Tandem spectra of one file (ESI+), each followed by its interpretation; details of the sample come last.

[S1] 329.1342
149.070   34 (C8H9N2O+ (loss of C6H12O6)); 161.071   41 (C9H9N2O+ (loss of C5H12O6)); 163.086   28 (C9H11N2O+ (loss of C5H10O6)); 170.117   27 (C9H16NO2+ (loss of C5H5NO5)); 176.094   30 (C10H12N2O+•); 181.059   36 (C8H9N2O3+ (loss of C6H12O4)); 187.086   44 (C11H11N2O+ (loss of C3H10O6)); 189.101   41 (C11H13N2O+ (loss of C3H8O6)); 196.083   29 (C9H12N2O3+•); 205.095   27 (C11H13N2O2+ (loss of C3H8O5)); 207.076   45 (C10H11N2O3+ (loss of C4H10O4)); 211.070   56 (C9H11N2O4+ (loss of C5H10O3)); 233.092   70 (C12H13N2O3+ (loss of C2H8O4)); 279.096   100 (C13H15N2O5+ (loss of CH6O2))
Assignment: C14H21N2O7+; most likely C14H20N2O7 as [M+H]+. No structure assigned. Estimated probability 0.90. RT 2.7 min.
Ranked candidates for C14H20N2O7 [M+H]+: CC=C(NC1=C(OC)C(=NCC(=O)O)CC(O)(CO)C1)C(=O)O: 0.21; COC1=C(NC(C(=O)O)C(C)O)C=C(CO)CC1=NCC(=O)O (in silico): 0.07; other: 0.72

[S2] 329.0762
160.039   6 (C9H6NO2+ (loss of C7H7NO4)); 193.075   4; 205.988   6; 209.069   3; 223.999   6; 249.065   26 (C15H9N2O2+ (loss of CH4O4)); 265.060   20 (C15H9N2O3+ (loss of CH2O2 + H2O)); 266.063   3; 283.071   3; 293.055   100 (C16H9N2O4+ (loss of 2 H2O)); 294.057   15; 295.068   8; 311.065   42 (C16H11N2O5+ (loss of H2O)); 312.068   11
Assignment: C16H13N2O6+; most likely C16H12N2O6 as [M+H]+. No structure assigned. Estimated probability 0.96. RT 1.9 min.
Ranked candidates for C16H12N2O6 [M+H]+: Actinocin, Cc1c2oc3c(C)ccc(C(=O)O)c3nc-2c(C(=O)O)c(N)c1=O: 0.11; other: 0.89

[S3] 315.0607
136.038   9 (C7H6NO2+ (loss of C8H5NO4)); 154.121   7; 172.132   14; 178.049   13 (C9H8NO3+ (loss of C6H3NO3)); 190.016   8; 196.059   8; 208.029   15; 226.038   10; 235.050   18; 251.044   17; 279.039   100; 280.041   16; 297.050   44 (C15H9N2O5+ (loss of H2O)); 298.052   7
Assignment: C15H11N2O6+; most likely C15H10N2O6 as [M+H]+. No structure assigned. Estimated probability 0.96. RT 1.7 min.

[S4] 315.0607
136.038   10 (C7H6NO2+ (loss of C8H5NO4)); 178.048   16 (C9H8NO3+ (loss of C6H3NO3)); 190.017   10; 195.056   7 (C12H7N2O+ (loss of C3H4O5)); 208.028   13; 223.049   9 (C13H7N2O2+ (loss of C2H4O4)); 226.038   8; 235.050   26; 236.052   6; 251.045   21; 279.039   100; 280.043   18; 297.050   37 (C15H9N2O5+ (loss of H2O)); 298.054   8
Assignment: C15H11N2O6+; most likely C15H10N2O6 as [M+H]+. No structure assigned. Estimated probability 0.95. RT 1.8 min.

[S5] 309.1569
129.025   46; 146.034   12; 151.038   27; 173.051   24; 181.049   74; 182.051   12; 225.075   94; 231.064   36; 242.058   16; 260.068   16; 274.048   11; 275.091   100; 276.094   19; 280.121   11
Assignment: No annotation. RT 2.3 min.

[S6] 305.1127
124.075   10 (C7H10NO+ (loss of C8H7NO4)); 134.060   100 (C8H8NO+ (loss of C7H9NO4)); 135.063   10; 152.070   90 (C8H10NO2+ (loss of C7H7NO3)); 153.073   10
Assignment: C15H17N2O5+; most likely C15H16N2O5 as [M+H]+. No structure assigned. Class: Pyridines and derivatives. Estimated probability 0.96. RT 1.4 min.

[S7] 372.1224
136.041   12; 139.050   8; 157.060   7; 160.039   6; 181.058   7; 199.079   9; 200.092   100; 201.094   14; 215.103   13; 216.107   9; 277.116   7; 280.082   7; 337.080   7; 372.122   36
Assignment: Unknown. RT 1.0 min.

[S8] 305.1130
124.076   9 (C7H10NO+ (loss of C8H7NO4)); 132.101   4; 134.060   100 (C8H8NO+ (loss of C7H9NO4)); 135.063   15; 145.097   5; 152.070   92 (C8H10NO2+ (loss of C7H7NO3)); 153.072   9; 159.113   11; 188.069   5 (C11H10NO2+ (loss of C4H7NO3)); 213.064   6 (C12H9N2O2+ (loss of C3H8O3)); 241.059   6 (C13H9N2O3+ (loss of C2H8O2)); 241.096   4 (C14H13N2O2+ (loss of CH2O2 + H2O)); 245.130   9; 269.053   5
Assignment: C15H17N2O5+; most likely C15H16N2O5 as [M+H]+. No structure assigned. Class: Pyridines and derivatives. Estimated probability 0.91. RT 1.0 min.

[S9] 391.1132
108.044   3; 136.039   35 (C7H6NO2+); 152.070   5 (C8H10NO2+); 178.050   99; 179.053   8; 196.061   100 (C9H10NO4+ (loss of C9H9NO4)); 197.063   8
Assignment: Composition C18H19N2O8+; not identified further. Class: Benzene and substituted derivatives. Estimated probability 1.00. RT 1.8 min.

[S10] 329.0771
249.065   15 (C15H9N2O2+ (loss of CH4O4)); 265.061   17 (C15H9N2O3+ (loss of CH2O2 + H2O)); 293.056   100 (C16H9N2O4+ (loss of 2 H2O)); 294.058   14; 311.066   36 (C16H11N2O5+ (loss of H2O)); 312.069   5
Assignment: C16H13N2O6+; most likely C16H12N2O6 as [M+H]+. No structure assigned. Estimated probability 0.98. RT 0.9 min.
Ranked candidates for C16H12N2O6 [M+H]+: Actinocin, Cc1c2oc3c(C)ccc(C(=O)O)c3nc-2c(C(=O)O)c(N)c1=O: 0.11; other: 0.89

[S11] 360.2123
102.055   20 (C4H8NO2+); 116.070   9 (C5H10NO2+); 138.091   10 (C8H12NO+); 141.066   14; 156.101   10 (C8H14NO2+); 162.055   9 (C9H8NO2+ (loss of C7H22N2O4)); 170.117   19 (C9H16NO2+ (loss of C7H14N2O4)); 183.112   28 (C9H15N2O2+ (loss of C7H15NO4)); 197.128   86 (C10H17N2O2+ (loss of C6H13NO4)); 198.132   10; 201.123   37 (C9H17N2O3+ (loss of C7H13NO3)); 215.138   100 (C10H19N2O3+ (loss of C6H11NO3)); 216.141   9; 231.168   11 (C11H23N2O3+ (loss of C5H7NO3))
Assignment: C16H30N3O6+; most likely C16H29N3O6 as [M+H]+. No structure assigned. Estimated probability 0.99. RT 2.6 min.
Ranked candidates for C16H29N3O6 [M+H]+: Glu-Leu-Val, CC(C)CC(NC(=O)C(N)CCC(=O)O)C(=O)NC(C(=O)O)C(C)C: 0.07; Glu-Ile-Val, CCC(C)C(NC(=O)C(N)CCC(=O)O)C(=O)NC(C(=O)O)C(C)C: 0.04; other: 0.89

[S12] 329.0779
249.066   18 (C15H9N2O2+ (loss of CH4O4)); 250.068   3; 265.061   19 (C15H9N2O3+ (loss of CH2O2 + H2O)); 293.056   100 (C16H9N2O4+ (loss of 2 H2O)); 294.058   14; 311.066   34 (C16H11N2O5+ (loss of H2O)); 312.069   5
Assignment: C16H13N2O6+; most likely C16H12N2O6 as [M+H]+. No structure assigned. Estimated probability 0.98. RT 1.4 min.
Ranked candidates for C16H12N2O6 [M+H]+: Actinocin, Cc1c2oc3c(C)ccc(C(=O)O)c3nc-2c(C(=O)O)c(N)c1=O: 0.11; other: 0.89

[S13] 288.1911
114.091   23 (C6H12NO+ (loss of C7H14N2O3)); 120.081   13; 129.102   100 (C6H13N2O+ (loss of C7H13NO3)); 130.105   22; 132.102   12 (C6H14NO2+ (loss of C7H12N2O2)); 142.123   9 (C8H16NO+ (loss of C5H10N2O3)); 143.117   38 (C7H15N2O+ (loss of C6H11NO3)); 156.134   8; 171.115   15; 197.072   11; 213.065   11; 223.999   10; 225.068   13; 269.055   20
Assignment: C13H26N3O4+; most likely C13H25N3O4 as [M+H]+. No structure assigned. Estimated probability 0.93. RT 2.5 min.
Ranked candidates for C13H25N3O4 [M+H]+: Val-Gly-Ile, CCC(C)C(NC(=O)CNC(=O)C(N)C(C)C)C(=O)O: 0.13; Gly-Val-Ile, CCC(C)C(NC(=O)C(NC(=O)CN)C(C)C)C(=O)O: 0.07; Gly-Ile-Val, CCC(C)C(NC(=O)CN)C(=O)NC(C(=O)O)C(C)C: 0.05; Gly-Val-Leu, CC(C)CC(NC(=O)C(NC(=O)CN)C(C)C)C(=O)O: 0.04; other: 0.71

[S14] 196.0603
108.044   75 (C6H6NO+ (loss of C3H4O3)); 109.029   3; 109.047   9; 110.059   5 (C6H8NO+ (loss of C3H2O3)); 136.039   100 (C7H6NO2+ (loss of C2H4O2)); 137.043   10; 150.054   7 (C8H8NO2+ (loss of CH2O2)); 178.049   36 (C9H8NO3+ (loss of H2O)); 179.051   6; 196.058   3 (C9H10NO4+ (precursor))
Assignment: C9H9NO4, [M+H]+: N-Acetyl Mesalazine or an isomer (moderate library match). CC(=O)Nc1ccc(O)c(C(=O)O)c1. RT 1.5 min.

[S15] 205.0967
115.054   22 (C9H7+ (loss of C2H6N2O2)); 117.058   16 (C8H7N+•); 118.065   100 (C8H8N+ (loss of C3H5NO2)); 130.065   18 (C9H8N+ indolylmethyl (quinolinium)); 132.080   27 (C9H10N+ (loss of C2H3NO2)); 142.064   30 (C10H8N+ (loss of CH5NO2)); 143.072   47 (C10H9N+•); 144.080   40 (C10H10N+ (loss of CH3NO2)); 146.060   89 (C9H8NO+ (loss of C2H5NO)); 147.063   11; 159.091   13 (C10H11N2+ tryptophan immonium); 162.054   11; 170.060   18 (C11H8NO+ (loss of H2O + NH3)); 188.070   18 (C11H10NO2+ (loss of NH3))
Assignment: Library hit: Tryptophan; C11H12N2O2; [M+H]+; NC(Cc1c[nH]c2ccccc12)C(=O)O. No standard was run, so an isomer is possible. (Organoheterocyclic compounds > Indoles and derivatives). RT 0.9 min.

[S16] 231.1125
115.054   9 (C9H7+ (loss of C4H8N2O2)); 118.065   11 (C8H8N+ (loss of C5H7NO2)); 130.064   19 (C9H8N+ (loss of C4H7NO2)); 142.065   7 (C10H8N+ (loss of C3H7NO2)); 143.072   61 (C10H9N+•); 144.080   20 (C10H10N+ (loss of C3H5NO2)); 146.061   13; 154.063   14 (C11H8N+ (loss of C2H7NO2)); 156.081   18; 157.089   15 (C11H11N+•); 158.096   100 (C11H12N+ (loss of C2H3NO2)); 159.099   15; 168.080   29 (C12H10N+ (loss of CH5NO2)); 170.059   7
Assignment: Level 3: C13H14N2O2 | [M+H]+ | Tetrahydroharman-3-carboxylic acid or isomer | CC1NC(C(=O)O)Cc2c1[nH]c1ccccc21. RT 2.2 min.

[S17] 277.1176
108.044   16 (C6H6NO+ (loss of C8H11NO3)); 136.041   9; 146.059   7 (C9H8NO+ (loss of C5H9NO3)); 160.074   6 (C10H10NO+ (loss of C4H7NO3)); 178.049   9 (C9H8NO3+ (loss of C5H9NO)); 203.115   10; 219.087   6; 231.112   24 (C13H15N2O2+ (loss of CH2O2)); 234.148   7; 242.080   8 (C14H12NO3+ (loss of H2O + NH3)); 259.107   100 (C14H15N2O3+ (loss of H2O)); 260.109   17; 262.143   12; 277.117   19 (C14H17N2O4+ (precursor))
Assignment: C14H17N2O4+; most likely C14H16N2O4 as [M+H]+. No structure assigned. Estimated probability 0.92. RT 2.7 min.

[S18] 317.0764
108.044   30 (C6H6NO+); 136.039   75 (C7H6NO2+ (loss of C8H7NO4)); 136.077   17; 137.042   8; 146.023   21; 156.010   25; 164.034   6 (C8H6NO3+ (loss of C7H7NO3)); 201.122   9; 279.039   9; 281.055   100 (C15H9N2O4+ (loss of 2 H2O)); 282.057   12; 298.106   7; 299.066   68 (C15H11N2O5+ (loss of H2O)); 300.067   9
Assignment: C15H13N2O6+; most likely C15H12N2O6 as [M+H]+. No structure assigned. Class: Benzene and substituted derivatives. Estimated probability 0.91. RT 2.8 min.

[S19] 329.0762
160.040   7; 205.989   6; 209.070   4; 224.001   5; 224.035   5; 237.065   5 (C14H9N2O2+ (loss of C2H4O4)); 249.064   23 (C15H9N2O2+ (loss of CH4O4)); 250.067   4; 265.060   25 (C15H9N2O3+ (loss of CH2O2 + H2O)); 293.055   100 (C16H9N2O4+ (loss of 2 H2O)); 294.058   18; 311.066   52 (C16H11N2O5+ (loss of H2O)); 312.069   10; 329.076   3 (C16H13N2O6+ (precursor))
Assignment: C16H13N2O6+; most likely C16H12N2O6 as [M+H]+. No structure assigned. Estimated probability 0.96. RT 1.9 min.
Ranked candidates for C16H12N2O6 [M+H]+: Actinocin, Cc1c2oc3c(C)ccc(C(=O)O)c3nc-2c(C(=O)O)c(N)c1=O: 0.11; other: 0.89

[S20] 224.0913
107.038   23; 120.079   22 (C8H10N+ (loss of C3H4O4)); 132.081   25 (C9H10N+ (loss of C2H4O4)); 135.031   100 (C7H5NO2+•); 136.038   22 (C7H6NO2+ (loss of C4H8O2)); 148.041   15; 153.041   34 (C7H7NO3+•); 160.075   20 (C10H10NO+ (loss of CH2O2 + H2O)); 160.989   27; 161.107   25; 178.999   17; 184.002   13; 188.071   23 (C11H10NO2+ (loss of 2 H2O)); 190.085   26
Assignment: C11H14NO4+; most likely C11H13NO4 as [M+H]+. No structure assigned. Estimated probability 0.93. RT 1.2 min.

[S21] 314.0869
108.043   6 (C6H6NO+); 120.044   11 (C7H6NO+ (loss of C6H10O7)); 134.058   4 (C8H8NO+ (loss of C5H8O7)); 136.039   15 (C7H6NO2+ (loss of C6H10O6)); 146.023   7; 148.039   100 (C8H6NO2+ (loss of C5H10O6)); 149.043   6; 166.049   62 (C8H8NO3+ (loss of C5H8O5)); 167.054   5; 180.066   6 (C9H10NO3+ (loss of C4H6O5)); 198.022   4; 265.085   5; 281.055   28; 299.066   20
Assignment: C13H16NO8+; most likely C13H15NO8 as [M+H]+. No structure assigned. Estimated probability 0.93. RT 3.0 min.

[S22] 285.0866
147.055   3; 148.039   5 (C8H6NO2+ (loss of C7H7NO2)); 211.086   10 (C13H11N2O+ (loss of C2H2O3)); 223.086   22 (C14H11N2O+ (loss of CH2O3)); 224.091   6; 239.081   31 (C14H11N2O2+ (loss of CH2O2)); 240.084   4; 267.076   100 (C15H11N2O3+ (loss of H2O)); 268.079   15; 285.086   8 (C15H13N2O4+ (precursor))
Assignment: C15H13N2O4+; most likely C15H12N2O4 as [M+H]+. No structure assigned. Estimated probability 0.96. RT 3.0 min.
Ranked candidates for C15H12N2O4 [M+H]+: Cc1ncc(CO)c(-c2nc3ccccc3c(=O)o2)c1O (in silico): 0.07; Griseoluteic acid, COc1ccc(CO)c2nc3cccc(C(=O)O)c3nc12: 0.04; other: 0.89

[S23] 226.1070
108.044   22 (C6H6NO+ (loss of C5H10O3)); 120.044   30 (C7H6NO+ (loss of C4H10O3)); 120.081   17 (C8H10N+ (loss of C3H6O4)); 134.096   17 (C9H12N+ (loss of C2H4O4)); 135.030   25 (C7H5NO2+•); 136.039   65 (C7H6NO2+ (loss of C4H10O2)); 147.066   12; 148.037   31; 154.053   13; 161.107   57; 162.091   24 (C10H12NO+ (loss of CH2O2 + H2O)); 190.085   100 (C11H12NO2+ (loss of 2 H2O)); 191.090   15; 207.111   26
Assignment: C11H16NO4+; most likely C11H15NO4 as [M+H]+. No structure assigned. Class: Benzene and substituted derivatives. Estimated probability 0.96. RT 1.0 min.

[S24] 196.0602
108.044   80 (C6H6NO+ (loss of C3H4O3)); 109.029   3; 109.048   8; 122.058   3; 136.039   100 (C7H6NO2+ (loss of C2H4O2)); 137.042   8; 150.056   5; 152.070   4 (C8H10NO2+ (loss of CO2)); 178.050   41 (C9H8NO3+ (loss of H2O)); 179.054   4
Assignment: Tentative: N-Acetyl Mesalazine (C9H9NO4, [M+H]+), CC(=O)Nc1ccc(O)c(C(=O)O)c1, or a close isomer. Class: Benzene and substituted derivatives. RT 2.6 min.

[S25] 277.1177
108.044   10 (C6H6NO+ (loss of C8H11NO3)); 136.039   10 (C7H6NO2+ (loss of C7H11NO2)); 175.122   7 (C11H15N2+ (loss of C3H2O4)); 178.048   6 (C9H8NO3+ (loss of C5H9NO)); 203.117   9 (C12H15N2O+ (loss of C2H2O3)); 215.119   5; 219.087   4; 231.112   19 (C13H15N2O2+ (loss of CH2O2)); 232.116   6; 257.092   5; 259.107   100 (C14H15N2O3+ (loss of H2O)); 260.110   15; 262.144   5; 277.119   14 (C14H17N2O4+ (precursor))
Assignment: C14H17N2O4+; most likely C14H16N2O4 as [M+H]+. No structure assigned. Estimated probability 0.95. RT 2.8 min.

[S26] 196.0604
108.044   78 (C6H6NO+ (loss of C3H4O3)); 109.047   7; 110.060   4 (C6H8NO+ (loss of C3H2O3)); 136.039   100 (C7H6NO2+ (loss of C2H4O2)); 137.041   9; 150.054   5 (C8H8NO2+ (loss of CH2O2)); 178.049   34 (C9H8NO3+ (loss of H2O)); 179.053   5
Assignment: Level 3: C9H9NO4 | [M+H]+ | N-Acetyl Mesalazine or isomer | CC(=O)Nc1ccc(O)c(C(=O)O)c1. Belongs to Benzenoids > Benzene and substituted derivatives. RT 1.5 min.

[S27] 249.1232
120.082   28; 143.073   53 (C10H9N+•); 144.080   100 (C10H10N+ (loss of C3H7NO3)); 145.084   26; 154.064   32 (C11H8N+ (loss of C2H9NO3)); 156.080   23 (C11H10N+ (loss of C2H7NO3)); 158.095   53 (C11H12N+ (loss of C2H5NO3)); 168.079   88 (C12H10N+ (loss of CH7NO3)); 169.087   32 (C12H11N+•); 172.074   48 (C11H10NO+ (loss of C2H7NO2)); 174.092   31 (C11H12NO+ (loss of C2H5NO2)); 184.073   26; 196.074   24 (C13H10NO+ (loss of 2 H2O + NH3)); 214.085   27 (C13H12NO2+ (loss of H2O + NH3))
Assignment: C13H17N2O3+; most likely C13H16N2O3 as [M+H]+. No structure assigned. Estimated probability 0.78. RT 1.4 min.
Ranked candidates for C13H16N2O3 [M+H]+: 2-amino-3-[2-(2-hydroxyethyl)-1H-indol-3-yl]propanoic acid, NC(Cc1c(CCO)[nH]c2ccccc12)C(=O)O: 0.26; NC(CC12COCC1Nc1ccccc12)C(=O)O: 0.06; NC(CC12CCOC1Nc1ccccc12)C(=O)O: 0.04; NC(CC12OCCC1Nc1ccccc12)C(=O)O: 0.04; other: 0.60

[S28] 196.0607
108.045   96 (C6H6NO+ (loss of C3H4O3)); 109.047   6; 110.059   5 (C6H8NO+ (loss of C3H2O3)); 136.039   100 (C7H6NO2+ (loss of C2H4O2)); 137.042   9; 150.055   4 (C8H8NO2+ (loss of CH2O2)); 178.050   42 (C9H8NO3+ (loss of H2O)); 179.052   5
Assignment: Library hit: N-Acetyl Mesalazine; C9H9NO4; [M+H]+; CC(=O)Nc1ccc(O)c(C(=O)O)c1. Isomers are not excluded. Class: Benzene and substituted derivatives. RT 1.6 min.

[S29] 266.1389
101.058   7 (C5H9O2+ (loss of C9H11NO2)); 103.055   13 (C8H7+ (loss of C6H13NO4)); 120.081   100 (C8H10N+ (loss of C6H10O4)); 121.083   7; 146.024   19; 146.064   9; 164.035   20; 166.087   17; 188.069   7 (C11H10NO2+ (loss of C3H10O2)); 202.123   16 (C13H16NO+ (loss of CH2O2 + H2O)); 204.062   6; 220.132   11 (C13H18NO2+ (loss of CH2O2)); 227.068   7; 248.129   8
Assignment: Composition C14H20NO4+; not identified further. Class: Carboxylic acids and derivatives. Estimated probability 0.91. RT 1.0 min.

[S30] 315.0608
136.039   8 (C7H6NO2+ (loss of C8H5NO4)); 156.011   8; 172.132   8; 178.050   12 (C9H8NO3+ (loss of C6H3NO3)); 190.018   9; 196.059   8; 208.028   13; 226.037   7; 235.049   28; 251.044   23; 279.039   100; 280.042   21; 297.050   47 (C15H9N2O5+ (loss of H2O)); 298.051   8
Assignment: C15H11N2O6+; most likely C15H10N2O6 as [M+H]+. No structure assigned. Estimated probability 0.96. RT 1.7 min.

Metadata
Listed for the study as a whole: Homo sapiens, Rattus norvegicus
Mass spectrometer: maXis
Preparation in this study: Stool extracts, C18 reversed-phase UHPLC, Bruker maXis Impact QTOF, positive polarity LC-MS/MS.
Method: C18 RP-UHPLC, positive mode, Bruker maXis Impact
Material: stool
Project: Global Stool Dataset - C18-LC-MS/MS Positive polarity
